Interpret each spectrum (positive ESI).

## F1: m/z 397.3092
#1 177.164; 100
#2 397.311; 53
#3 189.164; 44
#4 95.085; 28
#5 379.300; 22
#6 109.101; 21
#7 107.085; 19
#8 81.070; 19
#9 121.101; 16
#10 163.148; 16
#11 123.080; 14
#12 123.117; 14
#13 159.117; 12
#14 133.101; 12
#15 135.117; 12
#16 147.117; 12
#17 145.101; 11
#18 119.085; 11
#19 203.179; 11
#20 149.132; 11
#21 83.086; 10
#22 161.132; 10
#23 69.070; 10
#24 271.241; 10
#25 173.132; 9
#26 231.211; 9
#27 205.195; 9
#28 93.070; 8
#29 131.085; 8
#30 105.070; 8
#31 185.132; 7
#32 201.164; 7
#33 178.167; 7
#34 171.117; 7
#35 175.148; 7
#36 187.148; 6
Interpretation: Composition C27H41O2+; not identified further. Estimated probability 1.00. Eluted at 310 s.
Fragment ions: m/z 69.070 C5H9+; m/z 81.070 C6H9+; m/z 83.086 C6H11+; m/z 93.070 C7H9+; m/z 95.085 C7H11+; m/z 105.070 C8H9+; m/z 107.085 C8H11+; m/z 109.101 C8H13+; m/z 119.085 C9H11+; m/z 121.101 C9H13+; m/z 123.080 C8H11O+; m/z 123.117 C9H15+; m/z 131.085 C10H11+; m/z 133.101 C10H13+; m/z 135.117 C10H15+; m/z 145.101 C11H13+; m/z 147.117 C11H15+; m/z 149.132 C11H17+; m/z 159.117 C12H15+; m/z 161.132 C12H17+; m/z 163.148 C12H19+; m/z 171.117 C13H15+; m/z 173.132 C13H17+; m/z 175.148 C13H19+; m/z 177.164 C13H21+; m/z 185.132 C14H17+; m/z 187.148 C14H19+; m/z 189.164 C14H21+; m/z 201.164 C15H21+ (C12H20O2 lost); m/z 203.179 C15H23+ (C12H18O2 lost); m/z 205.195 C15H25+ (C12H16O2 lost); m/z 231.211 C17H27+ (C10H14O2 lost); m/z 271.241 C20H31+ (C7H10O2 lost); m/z 379.300 C27H39O+ (H2O lost); m/z 397.311 C27H41O2+ precursor

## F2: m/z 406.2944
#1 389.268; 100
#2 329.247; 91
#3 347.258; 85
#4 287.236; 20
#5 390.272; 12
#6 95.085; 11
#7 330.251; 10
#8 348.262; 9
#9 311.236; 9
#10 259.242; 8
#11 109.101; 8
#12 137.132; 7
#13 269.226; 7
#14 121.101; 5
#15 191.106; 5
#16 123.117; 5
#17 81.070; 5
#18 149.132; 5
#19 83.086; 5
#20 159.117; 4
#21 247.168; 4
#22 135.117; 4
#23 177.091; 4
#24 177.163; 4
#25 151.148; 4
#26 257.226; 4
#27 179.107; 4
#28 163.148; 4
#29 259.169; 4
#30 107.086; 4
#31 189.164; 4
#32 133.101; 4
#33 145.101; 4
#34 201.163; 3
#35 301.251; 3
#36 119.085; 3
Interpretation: Composition C24H40NO4+; not identified further. Estimated probability 1.00. Eluted at 310 s.
Fragment ions: m/z 81.070 C6H9+; m/z 83.086 C6H11+; m/z 95.085 C7H11+; m/z 109.101 C8H13+; m/z 121.101 C9H13+; m/z 123.117 C9H15+; m/z 135.117 C10H15+; m/z 137.132 C10H17+; m/z 149.132 C11H17+; m/z 151.148 C11H19+; m/z 159.117 C12H15+; m/z 177.091 C11H13O2+; m/z 177.163 C13H21+; m/z 179.107 C11H15O2+; m/z 191.106 C12H15O2+; m/z 247.168 C16H23O2+ (C8H17NO2 lost); m/z 257.226 C19H29+ (C5H11NO4 lost); m/z 259.242 C19H31+ (C5H9NO4 lost); m/z 269.226 C20H29+ (C4H11NO4 lost); m/z 287.236 C20H31O+ (C4H9NO3 lost); m/z 311.236 C22H31O+ (C2H9NO3 lost); m/z 329.247 C22H33O2+ (C2H7NO2 lost); m/z 347.258 C22H35O3+ (C2H5NO lost); m/z 389.268 C24H37O4+ (NH3 lost)

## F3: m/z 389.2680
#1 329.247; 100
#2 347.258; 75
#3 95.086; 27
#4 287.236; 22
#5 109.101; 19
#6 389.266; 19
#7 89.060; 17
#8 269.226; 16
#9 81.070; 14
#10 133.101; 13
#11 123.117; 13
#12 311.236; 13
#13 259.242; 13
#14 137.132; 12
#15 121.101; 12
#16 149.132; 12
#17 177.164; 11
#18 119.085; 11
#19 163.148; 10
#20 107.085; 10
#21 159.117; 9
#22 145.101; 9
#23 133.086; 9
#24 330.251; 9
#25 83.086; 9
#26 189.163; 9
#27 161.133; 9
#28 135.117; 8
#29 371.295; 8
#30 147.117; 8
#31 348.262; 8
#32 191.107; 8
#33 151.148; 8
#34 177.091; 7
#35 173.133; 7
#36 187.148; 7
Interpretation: Composition C24H37O4+; not identified further. Estimated probability 1.00. Co-elutes with F2, which gives this ion as a fragment: possibly formed in the source. Eluted at 310 s.
Fragment ions: m/z 81.070 C6H9+; m/z 83.086 C6H11+; m/z 95.086 C7H11+; m/z 107.085 C8H11+; m/z 109.101 C8H13+; m/z 119.085 C9H11+; m/z 121.101 C9H13+; m/z 123.117 C9H15+; m/z 133.101 C10H13+; m/z 135.117 C10H15+; m/z 137.132 C10H17+; m/z 145.101 C11H13+; m/z 147.117 C11H15+; m/z 149.132 C11H17+; m/z 151.148 C11H19+; m/z 159.117 C12H15+; m/z 161.133 C12H17+; m/z 163.148 C12H19+; m/z 173.133 C13H17+; m/z 177.091 C11H13O2+; m/z 177.164 C13H21+; m/z 187.148 C14H19+; m/z 189.163 C14H21+; m/z 191.107 C12H15O2+ (C12H22O2 lost); m/z 259.242 C19H31+ (C5H6O4 lost); m/z 269.226 C20H29+ (C4H8O4 lost); m/z 287.236 C20H31O+ (C4H6O3 lost); m/z 311.236 C22H31O+ (C2H6O3 lost); m/z 329.247 C22H33O2+ (C2H4O2 lost); m/z 347.258 C22H35O3+ (C2H2O lost); m/z 389.266 C24H37O4+ precursor

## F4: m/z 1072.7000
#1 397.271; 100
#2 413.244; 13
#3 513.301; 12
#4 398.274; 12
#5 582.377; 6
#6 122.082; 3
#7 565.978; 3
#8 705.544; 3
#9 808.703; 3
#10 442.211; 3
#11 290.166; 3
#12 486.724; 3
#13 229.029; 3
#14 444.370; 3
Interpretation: Unassigned. Eluted at 311 s.

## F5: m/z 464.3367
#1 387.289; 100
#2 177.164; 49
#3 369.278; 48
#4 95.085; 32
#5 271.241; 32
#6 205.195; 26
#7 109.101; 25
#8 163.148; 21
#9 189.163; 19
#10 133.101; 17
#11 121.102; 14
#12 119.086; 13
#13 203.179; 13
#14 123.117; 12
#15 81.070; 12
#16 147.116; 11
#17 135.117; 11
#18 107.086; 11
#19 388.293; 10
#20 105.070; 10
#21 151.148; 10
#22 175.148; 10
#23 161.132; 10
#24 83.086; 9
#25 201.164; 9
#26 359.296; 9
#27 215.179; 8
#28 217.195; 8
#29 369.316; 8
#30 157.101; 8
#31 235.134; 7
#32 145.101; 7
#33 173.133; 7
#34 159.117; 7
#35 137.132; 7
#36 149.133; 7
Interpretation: Likely formula C27H42O5 ([M+NH4]+, ion C27H46NO5+). Class: Prenol lipids. Estimated probability 0.96. Eluted at 312 s.
Fragment ions: m/z 81.070 C6H9+; m/z 83.086 C6H11+; m/z 95.085 C7H11+; m/z 105.070 C8H9+; m/z 107.086 C8H11+; m/z 109.101 C8H13+; m/z 119.086 C9H11+; m/z 121.102 C9H13+; m/z 123.117 C9H15+; m/z 133.101 C10H13+; m/z 135.117 C10H15+; m/z 137.132 C10H17+; m/z 145.101 C11H13+; m/z 147.116 C11H15+; m/z 149.133 C11H17+; m/z 151.148 C11H19+; m/z 157.101 C12H13+; m/z 159.117 C12H15+; m/z 161.132 C12H17+; m/z 163.148 C12H19+; m/z 173.133 C13H17+; m/z 175.148 C13H19+; m/z 177.164 C13H21+; m/z 189.163 C14H21+; m/z 201.164 C15H21+; m/z 203.179 C15H23+; m/z 205.195 C15H25+; m/z 215.179 C16H23+; m/z 217.195 C16H25+; m/z 235.134 C14H19O3+; m/z 271.241 C20H31+ (C7H15NO5 lost); m/z 359.296 C24H39O2+ (C3H7NO3 lost); m/z 369.278 C25H37O2+ (C2H9NO3 lost); m/z 369.316 C26H41O+ (CH5NO4 lost); m/z 387.289 C25H39O3+ (C2H7NO2 lost)

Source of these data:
Source given for the study: environmental samples
Instrument: Q Exactive
Preparation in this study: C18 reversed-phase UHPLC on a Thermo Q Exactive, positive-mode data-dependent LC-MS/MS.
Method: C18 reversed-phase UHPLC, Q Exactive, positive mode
Data set: EMP 500 Metabolomics
